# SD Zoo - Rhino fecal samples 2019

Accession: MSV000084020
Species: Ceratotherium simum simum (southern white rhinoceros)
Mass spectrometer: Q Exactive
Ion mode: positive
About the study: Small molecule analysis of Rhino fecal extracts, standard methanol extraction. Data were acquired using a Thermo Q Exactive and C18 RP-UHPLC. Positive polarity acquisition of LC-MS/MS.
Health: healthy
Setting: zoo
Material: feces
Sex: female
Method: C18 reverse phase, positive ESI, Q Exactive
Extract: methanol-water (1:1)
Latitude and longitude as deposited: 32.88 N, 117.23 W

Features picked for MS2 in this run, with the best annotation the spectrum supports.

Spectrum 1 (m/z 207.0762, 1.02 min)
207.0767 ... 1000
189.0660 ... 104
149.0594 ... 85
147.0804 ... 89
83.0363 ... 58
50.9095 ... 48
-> Likely formula C10H10N2O3 ([M+H]+, ion C10H11N2O3+). Estimated probability 0.81.
Annotated peaks: 149.0594 C9H9O2+ (CH2N2O lost) | 189.0660 C10H9N2O2+ (H2O lost) | 207.0767 C10H11N2O3+ precursor

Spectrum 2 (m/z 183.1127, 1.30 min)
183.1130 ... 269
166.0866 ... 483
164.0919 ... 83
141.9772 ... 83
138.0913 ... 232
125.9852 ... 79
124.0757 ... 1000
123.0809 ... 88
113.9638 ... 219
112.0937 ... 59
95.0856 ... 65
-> The ion is C9H15N2O2+. Estimated probability 1.00.
Annotated peaks: 95.0856 C7H11+ (C2H4N2O2 lost) | 123.0809 C8H11O+ (CH4N2O lost) | 124.0757 C7H10NO+ (C2H5NO lost) | 138.0913 C8H12NO+ (CH3NO lost) | 166.0866 C9H12NO2+ (NH3 lost) | 183.1130 C9H15N2O2+ precursor

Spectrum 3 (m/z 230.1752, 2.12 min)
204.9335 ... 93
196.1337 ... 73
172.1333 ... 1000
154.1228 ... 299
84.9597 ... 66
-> Likely formula C12H23NO3 ([M+H]+, ion C12H24NO3+). Estimated probability 0.98.
Annotated peaks: 154.1228 C9H16NO+ (C3H8O2 lost) | 172.1333 C9H18NO2+ (C3H6O lost) | 196.1337 C11H18NO2+ (CH6O lost)

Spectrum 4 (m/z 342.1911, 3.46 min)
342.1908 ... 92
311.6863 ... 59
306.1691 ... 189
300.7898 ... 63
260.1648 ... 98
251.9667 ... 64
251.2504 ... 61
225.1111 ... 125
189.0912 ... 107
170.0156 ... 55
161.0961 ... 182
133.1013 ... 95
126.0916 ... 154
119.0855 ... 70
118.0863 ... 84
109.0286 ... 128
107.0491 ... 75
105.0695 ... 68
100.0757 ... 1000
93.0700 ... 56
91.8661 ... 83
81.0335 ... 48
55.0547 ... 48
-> Likely formula C17H27NO6 ([M+H]+, ion C17H28NO6+). Estimated probability 0.94.
Annotated peaks: 55.0547 C4H7+ | 81.0335 C5H5O+ | 93.0700 C7H9+ | 100.0757 C5H10NO+ | 105.0695 C8H9+ | 107.0491 C7H7O+ | 109.0286 C6H5O2+ | 118.0863 C5H12NO2+ | 119.0855 C9H11+ | 126.0916 C7H12NO+ | 133.1013 C10H13+ | 161.0961 C11H13O+ (C6H15NO5 lost) | 260.1648 C16H22NO2+ (CH6O4 lost) | 342.1908 C17H28NO6+ precursor

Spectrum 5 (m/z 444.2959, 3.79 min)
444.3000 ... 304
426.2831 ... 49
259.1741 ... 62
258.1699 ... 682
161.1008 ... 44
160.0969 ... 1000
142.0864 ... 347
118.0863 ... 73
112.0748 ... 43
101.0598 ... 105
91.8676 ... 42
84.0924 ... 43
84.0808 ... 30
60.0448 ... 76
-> Ion formula probably C23H42NO7+. Estimated probability 0.82.
Annotated peaks: 60.0448 C2H6NO+ | 101.0598 C5H9O2+ | 112.0748 C6H10NO+ | 118.0863 C5H12NO2+ | 142.0864 C7H12NO2+ | 160.0969 C7H14NO3+ | 258.1699 C13H24NO4+ (C10H18O3 lost) | 444.3000 C23H42NO7+ precursor

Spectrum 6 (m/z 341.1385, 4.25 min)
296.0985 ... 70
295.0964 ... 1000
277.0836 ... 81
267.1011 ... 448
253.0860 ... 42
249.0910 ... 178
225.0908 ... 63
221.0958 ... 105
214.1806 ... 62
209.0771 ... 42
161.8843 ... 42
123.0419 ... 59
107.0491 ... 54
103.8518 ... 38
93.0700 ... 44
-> The ion is C20H21O5+. Estimated probability 1.00.
Annotated peaks: 93.0700 C7H9+ | 107.0491 C7H7O+ | 221.0958 C16H13O+ (C4H8O4 lost) | 225.0908 C15H13O2+ (C5H8O3 lost) | 249.0910 C17H13O2+ (C3H8O3 lost) | 253.0860 C16H13O3+ (C4H8O2 lost) | 267.1011 C17H15O3+ (C3H6O2 lost) | 295.0964 C18H15O4+ (C2H6O lost)

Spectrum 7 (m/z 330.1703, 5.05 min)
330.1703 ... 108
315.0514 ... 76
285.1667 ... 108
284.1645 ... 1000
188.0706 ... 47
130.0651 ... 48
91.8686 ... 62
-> Likely formula C19H23NO4 ([M+H]+, ion C19H24NO4+). Estimated probability 0.97.
Chance of each structure for C19H23NO4 [M+H]+: O=C(O)C(CC1CCCCC1)N1CC(Oc2ccccc2)=CC1=O, p=14% | other, p=86%
Annotated peaks: 130.0651 C9H8N+ | 188.0706 C11H10NO2+ (C8H14O2 lost) | 284.1645 C18H22NO2+ (CH2O2 lost) | 330.1703 C19H24NO4+ precursor

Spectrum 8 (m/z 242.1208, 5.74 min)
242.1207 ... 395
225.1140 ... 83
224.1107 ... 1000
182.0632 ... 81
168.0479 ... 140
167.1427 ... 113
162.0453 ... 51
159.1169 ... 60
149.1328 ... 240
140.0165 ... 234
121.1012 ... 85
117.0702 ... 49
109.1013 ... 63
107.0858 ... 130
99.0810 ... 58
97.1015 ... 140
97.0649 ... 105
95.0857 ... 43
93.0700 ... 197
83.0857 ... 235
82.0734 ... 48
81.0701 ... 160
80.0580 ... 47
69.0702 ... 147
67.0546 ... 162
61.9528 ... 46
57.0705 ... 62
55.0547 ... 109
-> Likely formula C12H19NO2S ([M+H]+, ion C12H20NO2S+). Estimated probability 0.75.
Annotated peaks: 55.0547 C4H7+ (C8H13NO2S lost) | 57.0705 C4H9+ (C8H11NO2S lost) | 67.0546 C5H7+ (C7H13NO2S lost) | 69.0702 C5H9+ (C7H11NO2S lost) | 81.0701 C6H9+ (C6H11NO2S lost) | 83.0857 C6H11+ (C6H9NO2S lost) | 93.0700 C7H9+ (C5H11NO2S lost) | 95.0857 C7H11+ (C5H9NO2S lost) | 97.0649 C6H9O+ (C6H11NOS lost) | 97.1015 C7H13+ (C5H7NO2S lost) | 99.0810 C6H11O+ (C6H9NOS lost) | 107.0858 C8H11+ (C4H9NO2S lost) | 109.1013 C8H13+ (C4H7NO2S lost) | 117.0702 C9H9+ (C3H11NO2S lost) | 121.1012 C9H13+ (C3H7NO2S lost) | 140.0165 C6H6NOS+ (C6H14O lost) | 149.1328 C11H17+ (CH3NO2S lost) | 159.1169 C12H15+ (H5NO2S lost) | 167.1427 C11H19O+ (CHNOS lost) | 168.0479 C8H10NOS+ (C4H10O lost) | 182.0632 C9H12NOS+ (C3H8O lost) | 224.1107 C12H18NOS+ (H2O lost) | 242.1207 C12H20NO2S+ precursor
